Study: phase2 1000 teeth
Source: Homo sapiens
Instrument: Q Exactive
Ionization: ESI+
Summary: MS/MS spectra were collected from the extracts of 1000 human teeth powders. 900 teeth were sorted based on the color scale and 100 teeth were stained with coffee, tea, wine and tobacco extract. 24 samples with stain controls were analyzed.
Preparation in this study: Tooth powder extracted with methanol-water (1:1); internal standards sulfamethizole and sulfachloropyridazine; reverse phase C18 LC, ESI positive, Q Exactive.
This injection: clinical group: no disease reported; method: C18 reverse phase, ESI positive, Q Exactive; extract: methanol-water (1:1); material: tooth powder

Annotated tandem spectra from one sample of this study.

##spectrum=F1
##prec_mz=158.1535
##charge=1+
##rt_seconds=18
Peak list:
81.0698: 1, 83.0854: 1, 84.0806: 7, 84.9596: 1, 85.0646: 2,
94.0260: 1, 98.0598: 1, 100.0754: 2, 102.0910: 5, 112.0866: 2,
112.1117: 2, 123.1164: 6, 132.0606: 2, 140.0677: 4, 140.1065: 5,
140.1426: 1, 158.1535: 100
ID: Ion C9H20NO+, likely [M+H]+ of C9H19NO; structure open.
Assigned peaks: 158.1535: C9H20NO+ (precursor); 140.1426: C9H18N+ (H2O lost); 123.1164: C9H15+ (H2O + NH3 lost); 112.1117: C7H14N+ (C2H6O lost); 102.0910: C5H12NO+ (C4H8 lost); 100.0754: C5H10NO+ (C4H10 lost); 85.0646: C5H9O+ (C4H11N lost); 84.0806: C5H10N+ (C4H10O lost); 83.0854: C6H11+ (C3H9NO lost); 81.0698: C6H9+ (C3H11NO lost)

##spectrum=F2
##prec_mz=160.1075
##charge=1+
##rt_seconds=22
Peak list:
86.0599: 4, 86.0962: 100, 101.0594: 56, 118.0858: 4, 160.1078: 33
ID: Composition C6H14N3O2+; not identified further.
Assigned peaks: 160.1078: C6H14N3O2+ (precursor); 118.0858: C5H12NO2+ (CH2N2 lost); 101.0594: C5H9O2+ (CH5N3 lost); 86.0962: C5H12N+ (CH2N2O2 lost)

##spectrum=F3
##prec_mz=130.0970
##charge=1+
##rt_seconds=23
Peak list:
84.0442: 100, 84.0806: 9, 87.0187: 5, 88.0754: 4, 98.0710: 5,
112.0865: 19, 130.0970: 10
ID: Composition C5H12N3O+; not identified further.
Candidates for C5H11N3O [M+H]+, with the chance of each: 2-hydroxypyrrolidine-1-carboximidamide, N=C(N)N1CCCC1O, p=6%; 4-guanidinobutanal, N=C(N)NCCCC=O, p=5%; something else, p=89%
Assigned peaks: 130.0970: C5H12N3O+ (precursor); 112.0865: C5H10N3+ (H2O lost); 98.0710: C4H8N3+ (CH4O lost); 84.0442: C4H6NO+ (CH6N2 lost)

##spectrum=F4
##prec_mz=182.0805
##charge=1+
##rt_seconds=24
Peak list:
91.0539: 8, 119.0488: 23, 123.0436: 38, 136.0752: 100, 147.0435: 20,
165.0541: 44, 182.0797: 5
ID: Level 2: Tyrosine | C9H11NO3 | [M+H]+ | NC(Cc1ccc(O)cc1)C(=O)O.
Assigned peaks: 182.0797: C9H12NO3+ (precursor); 165.0541: C9H9O3+ (NH3 lost); 147.0435: C9H7O2+ (H2O + NH3 lost); 136.0752: C8H10NO+ (CH2O2 lost); 123.0436: C7H7O2+ (C2H5NO lost); 119.0488: C8H7O+ (CH5NO2 lost); 91.0539: C7H7+ (C2H5NO3 lost)

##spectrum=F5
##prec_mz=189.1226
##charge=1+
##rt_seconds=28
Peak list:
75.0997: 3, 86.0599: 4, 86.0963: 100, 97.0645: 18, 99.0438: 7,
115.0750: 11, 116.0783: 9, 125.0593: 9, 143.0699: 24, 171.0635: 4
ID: Ion C8H17N2O3+, likely [M+H]+ of C8H16N2O3; structure open. Class: Carboxylic acids and derivatives.
Candidates for C8H16N2O3 [M+H]+, with the chance of each: Gly-Leu, CC(C)CC(NC(=O)CN)C(=O)O, p=8%; Gly-Ile, CCC(C)C(NC(=O)CN)C(=O)O, p=4%; isoleucylglycine, CCC(C)C(N)C(=O)NCC(=O)O, p=3%; something else, p=85%
Assigned peaks: 143.0699: C7H11O3+ (CH6N2 lost); 125.0593: C7H9O2+ (CH8N2O lost); 115.0750: C6H11O2+ (C2H6N2O lost); 99.0438: C5H7O2+ (C3H10N2O lost); 97.0645: C6H9O+ (C2H8N2O2 lost); 86.0963: C5H12N+ (C3H5NO3 lost); 86.0599: C4H8NO+ (C4H9NO2 lost)
